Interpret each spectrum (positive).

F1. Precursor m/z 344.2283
strong (>30%): 45.034 [C2H5O+] 89.060 [C4H9O2+] 133.086 [C6H13O3+]
medium (5-30%): 45.044 64.977 67.055 [C5H7+] 73.064 [C4H9O+] 86.060 91.073 141.996 150.127 [C10H16N+ (loss of C4H18O8)] 170.964 177.112 [C8H17O4+ (loss of C6H17NO4)] 178.113 206.079 213.111 [C11H17O4+ (loss of C3H17NO4)] 324.347 326.250 327.202 [C14H31O8+ (loss of NH3)]
weak (<5%): 41.038 [C3H5+] 133.121 327.245
ID: Composition C14H34NO8+; not identified further. (p = 0.99). Elutes at 1366 s.

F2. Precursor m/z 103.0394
strong (>30%): 43.018 [C2H3O+ (loss of C2H4O2)] 57.033 [C3H5O+ (loss of CH2O2)] 85.028 [C4H5O2+ (loss of H2O)]
medium (5-30%): 56.050 61.029 [C2H5O2+ (loss of C2H2O)]
weak (<5%): 56.077 57.061 103.041
ID: Composition C4H7O3+; not identified further. (p = 1.00). Elutes at 1371 s.

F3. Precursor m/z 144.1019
strong (>30%): 58.065 [C3H8N+ (loss of C4H6O2)] 59.074 144.101 [C7H14NO2+ precursor]
medium (5-30%): 84.081 [C5H10N+ (loss of C2H4O2)] 98.080
weak (<5%): 57.056 71.063 97.075 101.047 103.056 116.047 128.069 129.077
ID: Composition C7H14NO2+; not identified further. (p = 1.00). Elutes at 1457 s.

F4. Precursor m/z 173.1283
strong (>30%): 113.108 [C6H13N2+ (loss of C2H4O2)]
medium (5-30%): 56.049 [C3H6N+ (loss of C5H11NO2)] 58.065 [C3H8N+ (loss of C5H9NO2)] 70.065 [C4H8N+ (loss of C4H9NO2)] 85.029 [C4H5O2+ (loss of C4H12N2)] 112.097 127.123 [C7H15N2+ (loss of CH2O2)] 173.128 [C8H17N2O2+ precursor]
weak (<5%): 42.033 44.050 68.050 72.080 84.078 91.053 96.080 98.082 114.073 116.069 124.070 142.079 144.962
ID: Likely formula C8H16N2O2 ([M+H]+, ion C8H17N2O2+). (p = 0.97). Elutes at 1460 s.
Structure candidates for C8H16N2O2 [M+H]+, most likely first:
- 2-(1,4-dimethylpiperazin-2-yl)acetic acid, CN1CCN(C)C(CC(=O)O)C1 0.41
- other 0.59

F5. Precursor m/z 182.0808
strong (>30%): 91.054 [C7H7+ benzyl/tropylium] 119.049 [C8H7O+ (loss of CH5NO2)] 123.043 [C7H7O2+ (loss of C2H5NO)] 136.075 [C8H10NO+ tyrosine immonium]
medium (5-30%): 43.019 51.024 77.038 94.067 95.047 108.046 147.045 [C9H7O2+ (loss of H2O + NH3)]
weak (<5%): 79.053 91.099 103.055 [C8H7+ (loss of CH5NO3)] 118.063 120.051 121.068 126.055 137.109 154.085
ID: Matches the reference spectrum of Tyrosine. Formula C9H11NO3, ion [M+H]+, structure OC(=O)C(N)Cc1ccc(O)cc1. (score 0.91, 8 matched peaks). Elutes at 1470 s.

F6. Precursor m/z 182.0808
strong (>30%): 91.054 [C7H7+ (loss of C2H5NO3)] 119.049 [C8H7O+ (loss of CH5NO2)] 123.044 [C7H7O2+ (loss of C2H5NO)] 136.075 [C8H10NO+ (loss of CH2O2)]
medium (5-30%): 43.018 44.049 70.066 77.037 95.048 [C6H7O+ (loss of C3H5NO2)] 109.060 118.064 147.041 165.052
weak (<5%): 91.089 95.125 123.881
ID: [M+H]+, C9H11NO3, NC(Cc1ccc(O)cc1)C(=O)O, Tyrosine [level 2] Stereochemistry is not determined. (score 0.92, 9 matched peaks). Elutes at 1502 s.

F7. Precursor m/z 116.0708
strong (>30%): 42.034 [C2H4N+ (loss of C3H6O2)] 44.050 [C2H6N+ (loss of C3H4O2)] 70.065 [C4H8N+ (loss of CH2O2)] 71.074
medium (5-30%): 43.040 56.049 [C3H6N+ (loss of C2H4O2)] 57.058 58.066 73.052 80.045
weak (<5%): 42.067 45.036 57.079
ID: Composition C5H10NO2+; not identified further. (p = 1.00). Elutes at 1509 s.

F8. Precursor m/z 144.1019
strong (>30%): 58.066 [C3H8N+ (loss of C4H6O2)] 59.073 144.101 [C7H14NO2+ precursor]
medium (5-30%): 56.049 [C3H6N+ (loss of C4H8O2)] 72.043 84.080 [C5H10N+ (loss of C2H4O2)]
weak (<5%): 69.054 81.053 97.079
ID: Composition C7H14NO2+; not identified further. (p = 1.00). Elutes at 1526 s.
Structure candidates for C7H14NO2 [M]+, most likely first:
- trimethyl-(2-oxooxolan-3-yl)azanium, C[N+](C)(C)C1CCOC1=O 0.15
- 4-(trimethylammonio)but-2-enoate, C[N+](C)(C)CC=CC(=O)O 0.07
- other 0.78

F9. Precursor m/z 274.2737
strong (>30%): 274.273 [C16H36NO2+ precursor]
medium (5-30%): 58.065 [C3H8N+] 60.081 [C3H10N+] 70.066 [C4H8N+] 102.090 106.087 [C4H12NO2+ (loss of C12H24)]
weak (<5%): 43.056 55.054 [C4H7+] 57.071 [C4H9+] 67.041 71.084 83.085 [C6H11+ (loss of C10H25NO2)] 85.102 88.075 [C4H10NO+ (loss of C12H26O)] 125.015 170.105 184.086 228.076 233.131 243.953 256.109 256.262 [C16H34NO+ (loss of H2O)]
ID: Likely formula C16H35NO2 ([M+H]+, ion C16H36NO2+). (p = 0.92). Elutes at 1601 s.
Structure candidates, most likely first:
- Lauryldiethanolamine, CCCCCCCCCCCCN(CCO)CCO as [M+H]+ 0.35
- Palmitic acid, CCCCCCCCCCCCCCCC(=O)O as [M+NH4]+ 0.07
- other 0.58

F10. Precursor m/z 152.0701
strong (>30%): 110.060 [C6H8NO+ (loss of C2H2O)]
medium (5-30%): 93.031 96.088 108.071 117.067 137.084
weak (<5%): 42.033 43.018 [C2H3O+ (loss of C6H7NO)] 65.039 [C5H5+ (loss of C3H5NO2)] 92.048
ID: Acetaminophen, C8H9NO2, [M+H]+, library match (level 2). SMILES CC(=O)Nc1ccc(O)cc1 Could also be 2-Acetamidophenol (CC(=O)Nc1ccccc1O). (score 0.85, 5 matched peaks). Elutes at 1609 s.

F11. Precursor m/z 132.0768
strong (>30%): 44.050 [C2H6N+ (loss of C2H4N2O2)]
medium (5-30%): 43.030 90.055 [C3H8NO2+ (loss of CH2N2)]
weak (<5%): 68.050 86.061 87.055 [C3H7N2O+ (loss of CH3NO)] 87.079 132.077 [C4H10N3O2+ precursor]
ID: Level 2: Creatine | C4H9N3O2 | [M+H]+ | CN(CC(=O)O)C(=N)N. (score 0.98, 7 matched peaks). Elutes at 1663 s.

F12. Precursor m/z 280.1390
strong (>30%): 118.087 [C5H12NO2+ (loss of C6H10O5)] 216.122 [C10H18NO4+ (loss of CH2O2 + H2O)] 244.117 [C11H18NO5+ (loss of 2 H2O)] 262.126
medium (5-30%): 57.034 [C3H5O+] 69.034 [C4H5O+] 72.081 [C4H10N+] 84.046 84.081 [C5H10N+ (loss of C6H12O7)] 85.030 102.090 [C5H12NO+ (loss of C6H10O6)] 114.091 [C6H12NO+ (loss of C5H10O6)] 130.085 [C6H12NO2+ (loss of C5H10O5)] 143.058 156.100 160.095 161.067 196.097 [C10H14NO3+ (loss of CH8O4)] 198.110
weak (<5%): 86.096 [C5H12N+ (loss of C6H10O7)] 127.039 [C6H7O3+ (loss of C5H15NO4)] 245.121
ID: Likely formula C11H21NO7 ([M+H]+, ion C11H22NO7+). (p = 0.96). Elutes at 1667 s.
Structure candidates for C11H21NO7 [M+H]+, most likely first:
- CC(C)C(NCC(=O)C(O)C(O)C(O)CO)C(=O)O 0.22
- N-(1-Deoxy-1-fructosyl)valine, CC(C)C(NCC1(O)OC(CO)C(O)C1O)C(=O)O 0.20
- N-(1-deoxy-fructopyranos-1-yl)-valine betaine, CC(C)C(NCC1(O)OCC(O)C(O)C1O)C(=O)O 0.19
- CC(C)C(NC(C=O)C(O)C(O)C(O)CO)C(=O)O 0.08
- other 0.31

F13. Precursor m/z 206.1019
strong (>30%): 56.050 [C3H6N+ (loss of C5H10O5)] 74.060 [C3H8NO+ (loss of C5H8O4)] 86.060 [C4H8NO+ (loss of C4H8O4)]
medium (5-30%): 57.034 [C3H5O+ (loss of C5H11NO4)] 62.061 [C2H8NO+ (loss of C6H8O4)] 69.034 [C4H5O+ (loss of C4H11NO4)] 72.044 [C3H6NO+ (loss of C5H10O4)] 83.062 97.026 98.062 103.062 110.058 112.038 114.056 122.060 [C7H8NO+ (loss of CH8O4)] 127.037 140.070 [C7H10NO2+ (loss of CH6O3)] 148.086 158.082 [C7H12NO3+ (loss of CH4O2)] 165.110 170.077 206.098
ID: Composition C8H16NO5+; not identified further. (p = 0.97). Elutes at 1695 s.
Structure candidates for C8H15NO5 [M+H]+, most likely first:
- Casuarine, OCC1C(O)C(O)C2C(O)C(O)CN12 0.19
- 1-Deoxy-N-acetylglucosamine, CC(=O)NC1COC(CO)C(O)C1O 0.05
- other 0.76

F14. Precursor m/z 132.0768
strong (>30%): 44.050 [C2H6N+ (loss of C2H4N2O2)]
medium (5-30%): 43.030 90.055 [C3H8NO2+ (loss of CH2N2)]
weak (<5%): 87.055 87.080 132.077 [C4H10N3O2+ precursor]
ID: [M+H]+ of C4H9N3O2: Creatine, CN(CC(=O)O)C(=N)N. (p = 0.91). Elutes at 1696 s.
Structure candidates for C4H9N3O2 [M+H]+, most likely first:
- Creatine, CN(CC(=O)O)C(=N)N 0.91
- other 0.09

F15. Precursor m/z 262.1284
strong (>30%): 72.081 [C4H10N+ (loss of C7H10O6)] 84.081 [C5H10N+ (loss of C6H10O6)] 130.086 [C6H12NO2+ (loss of C5H8O4)] 198.112 [C10H16NO3+ (loss of CH2O2 + H2O)] 216.123 [C10H18NO4+ (loss of CH2O2)] 244.117 [C11H18NO5+ (loss of H2O)]
medium (5-30%): 45.033 [C2H5O+] 69.033 [C4H5O+ (loss of C7H15NO5)] 73.028 [C3H5O2+ (loss of C8H15NO4)] 86.098 87.031 97.029 [C5H5O2+ (loss of C6H15NO4)] 99.044 [C5H7O2+ (loss of C6H13NO4)] 112.039 [C5H6NO2+ (loss of C6H14O4)] 114.092 118.086 [C5H12NO2+ (loss of C6H8O4)] 143.059 152.106 161.066 196.096 [C10H14NO3+ (loss of CH6O3)] 214.217 262.128 [C11H20NO6+ precursor]
ID: Composition C11H20NO6+; not identified further. Likely class: Carboxylic acids and derivatives. (p = 1.00). Elutes at 1697 s.

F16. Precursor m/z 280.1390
strong (>30%): 72.081 [C4H10N+] 216.122 [C10H18NO4+ (loss of CH2O2 + H2O)] 244.118 [C11H18NO5+ (loss of 2 H2O)] 262.127 [C11H20NO6+ (loss of H2O)]
medium (5-30%): 55.054 [C4H7+] 84.080 [C5H10N+ (loss of C6H12O7)] 97.028 [C5H5O2+ (loss of C6H17NO5)] 102.090 [C5H12NO+ (loss of C6H10O6)] 118.086 [C5H12NO2+ (loss of C6H10O5)] 127.038 130.087 [C6H12NO2+ (loss of C5H10O5)] 143.058 150.092 [C9H12NO+ (loss of C2H10O6)] 161.065 196.097 [C10H14NO3+ (loss of CH8O4)] 198.112 [C10H16NO3+ (loss of CH6O4)] 234.132 [C10H20NO5+ (loss of CH2O2)]
weak (<5%): 69.033 81.032 85.028 [C4H5O2+ (loss of C7H17NO5)] 87.030 87.043
ID: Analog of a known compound (CC(C)(C)C(N)C(=O)OCC(=O)C(O)C(O)C(O)CO); mass difference -14.0157, -CH2. Ion C11H22NO7+, neutral C11H21NO7. Most simply one CH2 fewer (demethylated form or lower homolog), position undetermined. The link is tentative. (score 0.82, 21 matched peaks). Elutes at 1699 s.

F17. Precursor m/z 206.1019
strong (>30%): 44.050 [C2H6N+ (loss of C6H10O5)] 45.033 [C2H5O+ (loss of C6H11NO4)] 56.048 69.044 72.081 [C4H10N+ (loss of C4H6O5)] 74.061 [C3H8NO+ (loss of C5H8O4)] 86.060 [C4H8NO+ (loss of C4H8O4)] 110.058 117.122 118.086 [C5H12NO2+ (loss of C3H4O3)] 148.085 188.091 [C8H14NO4+ (loss of H2O)]
medium (5-30%): 58.064 69.031 70.064 72.046 83.061 97.026 99.041 122.094 128.071 [C6H10NO2+ (loss of C2H6O3)] 161.043
ID: Composition C8H16NO5+; not identified further. (p = 0.97). Elutes at 1731 s.

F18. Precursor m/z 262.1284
strong (>30%): 72.081 [C4H10N+ (loss of C7H10O6)] 84.081 [C5H10N+ (loss of C6H10O6)] 198.113 [C10H16NO3+ (loss of CH2O2 + H2O)] 216.122 [C10H18NO4+ (loss of CH2O2)] 244.117 [C11H18NO5+ (loss of H2O)]
medium (5-30%): 57.034 [C3H5O+] 69.033 [C4H5O+ (loss of C7H15NO5)] 85.029 [C4H5O2+ (loss of C7H15NO4)] 97.028 [C5H5O2+ (loss of C6H15NO4)] 102.091 [C5H12NO+ (loss of C6H8O5)] 112.039 [C5H6NO2+ (loss of C6H14O4)] 114.091 [C6H12NO+ (loss of C5H8O5)] 118.086 [C5H12NO2+ (loss of C6H8O4)] 127.038 [C6H7O3+ (loss of C5H13NO3)] 130.087 [C6H12NO2+ (loss of C5H8O4)] 143.057 150.090 161.068 168.101 [C9H14NO2+ (loss of C2H6O4)] 180.103 196.096 [C10H14NO3+ (loss of CH6O3)] 262.130 [C11H20NO6+ precursor]
ID: Composition C11H20NO6+; not identified further. Likely class: Carboxylic acids and derivatives. (p = 1.00). Elutes at 1731 s.

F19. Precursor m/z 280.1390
strong (>30%): 72.081 [C4H10N+] 216.122 [C10H18NO4+ (loss of CH2O2 + H2O)] 244.117 [C11H18NO5+ (loss of 2 H2O)] 262.128 [C11H20NO6+ (loss of H2O)]
medium (5-30%): 55.054 [C4H7+] 69.034 84.081 [C5H10N+ (loss of C6H12O7)] 85.028 [C4H5O2+ (loss of C7H17NO5)] 97.028 [C5H5O2+ (loss of C6H17NO5)] 102.093 114.092 [C6H12NO+ (loss of C5H10O6)] 118.086 [C5H12NO2+ (loss of C6H10O5)] 127.037 130.086 [C6H12NO2+ (loss of C5H10O5)] 143.057 150.093 161.068 196.095 198.112 [C10H16NO3+ (loss of CH6O4)] 234.133 [C10H20NO5+ (loss of CH2O2)]
weak (<5%): 99.044 180.101
ID: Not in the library, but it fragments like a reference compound (CC(C)(C)C(N)C(=O)OCC(=O)C(O)C(O)C(O)CO) offset by -14.0157 = -CH2. Ion C11H22NO7+, neutral C11H21NO7. Probably one CH2 fewer (demethylated form or lower homolog); the site is not known. The link is tentative. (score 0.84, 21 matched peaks). Elutes at 1733 s.

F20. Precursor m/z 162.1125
strong (>30%): 43.019 60.081 [C3H10N+ protonated trimethylamine] 85.028 [C4H5O2+ acylcarnitine marker] 102.092 [C5H12NO+ (loss of C2H4O2)] 103.038 [C4H7O3+ (loss of C3H9N)] 162.111 [C7H16NO3+ precursor]
medium (5-30%): 57.035 59.038 59.072 72.082 94.063 104.039 120.079
weak (<5%): 43.045
ID: Carnitine, C7H15NO3, [M+H]+, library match (level 2). SMILES C[N+](C)(C)CC(O)CC(=O)[O-] Regioisomers cannot be ruled out by MS2. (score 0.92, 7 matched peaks). Elutes at 1733 s.

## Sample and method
Source: Homo sapiens
MS platform: 6545 Q-TOF LC/MS
Study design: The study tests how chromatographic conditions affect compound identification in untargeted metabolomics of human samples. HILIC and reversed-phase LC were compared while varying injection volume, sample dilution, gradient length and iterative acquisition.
Dose: 12 uL injection
Title: Metabolomics Workbench ST001753 - GNPS Modifying Chromatography Conditions for Improved Unknown Feature Identification in Untargeted Metabolomics
Tags: GNPS
